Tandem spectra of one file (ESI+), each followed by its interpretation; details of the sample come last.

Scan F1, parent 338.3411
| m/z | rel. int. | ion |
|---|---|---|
| 55.0552 | 6 | C4H7+ |
| 57.0707 | 20 | C4H9+ |
| 59.0612 | 7 |  |
| 60.0817 | 8 |  |
| 69.0708 | 41 | C5H9+ |
| 71.0862 | 18 | C5H11+ |
| 81.0707 | 20 | C6H9+ |
| 83.0863 | 38 | C6H11+ |
| 85.1018 | 6 |  |
| 91.9318 | 18 |  |
| 95.0861 | 20 | C7H11+ |
| 97.1017 | 28 | C7H13+ |
| 107.0861 | 9 | C8H11+ |
| 109.1019 | 6 | C8H13+ |
| 111.0809 | 9 | C7H11O+ |
| 111.1175 | 8 | C8H15+ |
| 121.1019 | 6 | C9H13+ |
| 135.1170 | 5 | C10H15+ |
| 149.1331 | 17 | C11H17+ loss of C11H27NO |
| 303.3038 | 6 |  |
| 321.3162 | 23 | C22H41O+ loss of NH3 |
| 338.3422 | 100 | C22H44NO+ precursor |
Result: [M+H]+ of C22H43NO. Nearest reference: FA 22:1 amide; the fit is partial. (fatty acid amide). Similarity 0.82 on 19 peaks. It comes off at 782 s.

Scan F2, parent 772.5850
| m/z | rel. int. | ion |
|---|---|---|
| 86.0972 | 19 | C5H12N+ |
| 125.0002 | 10 | C2H6O4P+ |
| 184.0737 | 100 | C5H15NO4P+ |
| 772.5892 | 8 | C43H83NO8P+ precursor |
Result: The ion is C43H83NO8P+. Class: Glycerophospholipids. It comes off at 770 s.

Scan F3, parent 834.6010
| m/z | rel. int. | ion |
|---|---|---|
| 86.0972 | 19 | C5H12N+ |
| 125.0002 | 11 | C2H6O4P+ |
| 184.0737 | 100 | C5H15NO4P+ |
| 834.6028 | 8 | C48H85NO8P+ precursor |
Result: Lipid: PC 40:6 (C48H84NO8P, [M+H]+). It comes off at 773 s.

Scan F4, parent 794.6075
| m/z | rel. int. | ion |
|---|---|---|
| 86.0972 | 19 | C5H12N+ |
| 125.0003 | 10 | C2H6O4P+ |
| 184.0738 | 100 | C5H15NO4P+ |
| 185.0774 | 5 |  |
| 794.6079 | 7 | C46H85NO7P+ precursor |
Result: ether phosphatidylcholine; PC O-38:5; C46H84NO7P; [M+H]+. It comes off at 777 s.

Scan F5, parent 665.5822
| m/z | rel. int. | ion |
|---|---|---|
| 59.0613 | 8 | C2H7N2+ |
| 70.0660 | 83 | C4H8N+ |
| 83.0862 | 4 | C6H11+ |
| 91.9299 | 14 |  |
| 115.0871 | 100 | C5H11N2O+ |
| 116.0712 | 14 | C5H10NO2+ |
| 351.3008 | 18 | C21H39N2O2+ |
| 369.3117 | 14 | C21H41N2O3+ |
| 665.5838 | 54 | C40H77N2O5+ precursor |
Result: Likely formula C40H76N2O5 ([M+H]+, ion C40H77N2O5+). Class: Carboxylic acids and derivatives. It comes off at 778 s.
Ranked candidates for C40H76N2O5 [M+H]+: 0.47 CCCCCCCCCCCCCC(CC(=O)NC(CCCN)C(=O)O)OC(=O)CCCCCCCCCC1CC1CCCCCC; 0.12 CCCCCCCCCC=CCCCCCCCC(=O)OC(CCCCCCCC)CCCCCCC(=O)NC(CCCN)C(=O)O; 0.03 CCCCCCC=CCCCCCCCC(=O)OC(CCCCCCCCCC)CCCCCCCC(=O)NC(CCCN)C(=O)O; 0.38 not listed

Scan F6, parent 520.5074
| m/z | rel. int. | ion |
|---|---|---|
| 59.0613 | 52 |  |
| 74.0973 | 34 | C4H12N+ |
| 82.0658 | 9 | C5H8N+ |
| 88.1128 | 42 | C5H14N+ |
| 91.9319 | 8 |  |
| 102.1283 | 7 | C6H16N+ |
| 252.2692 | 10 | C17H34N+ |
| 264.2689 | 100 | C18H34N+ |
| 265.2727 | 16 |  |
| 282.2797 | 8 | C18H36NO+ |
| 520.5090 | 17 | C34H66NO2+ precursor |
Result: Head-group and chain ions give ceramide: Cer 18:1;O2/16:0, C34H67NO3, [M+H-H2O]+. It comes off at 782 s.

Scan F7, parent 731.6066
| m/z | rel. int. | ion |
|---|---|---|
| 86.0972 | 15 | C5H12N+ |
| 125.0003 | 11 | C2H6O4P+ |
| 184.0738 | 100 | C5H15NO4P+ |
Result: Fragments are those of a sphingomyelin. Mass fits SM 36:1;O2, C41H83N2O6P, as [M+H]+. It comes off at 774 s.

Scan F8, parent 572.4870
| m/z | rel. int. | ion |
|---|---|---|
| 57.0708 | 15 | C4H9+ |
| 59.0611 | 6 |  |
| 69.0709 | 5 | C5H9+ |
| 71.0865 | 33 | C5H11+ |
| 81.0706 | 13 | C6H9+ |
| 85.1021 | 27 | C6H13+ |
| 91.9289 | 18 |  |
| 95.0862 | 22 | C7H11+ |
| 155.1435 | 26 | C10H19O+ |
| 383.2698 | 7 |  |
| 383.3164 | 100 | C23H43O4+ loss of C10H23NO2 |
| 384.3208 | 9 |  |
| 507.4060 | 4 |  |
Result: Level 3: TG 30:0 | C33H62O6 | [M+NH4]+. Sum composition; the individual chains are not resolved. It comes off at 781 s.

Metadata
Organism or sample type: Homo sapiens
Mass spectrometer: Q-Exactive
Preparation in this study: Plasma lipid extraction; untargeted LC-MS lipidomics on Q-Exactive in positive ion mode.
Sample: method: positive mode LC-MS, Q-Exactive; material: plasma; clinical group: normal control
Project: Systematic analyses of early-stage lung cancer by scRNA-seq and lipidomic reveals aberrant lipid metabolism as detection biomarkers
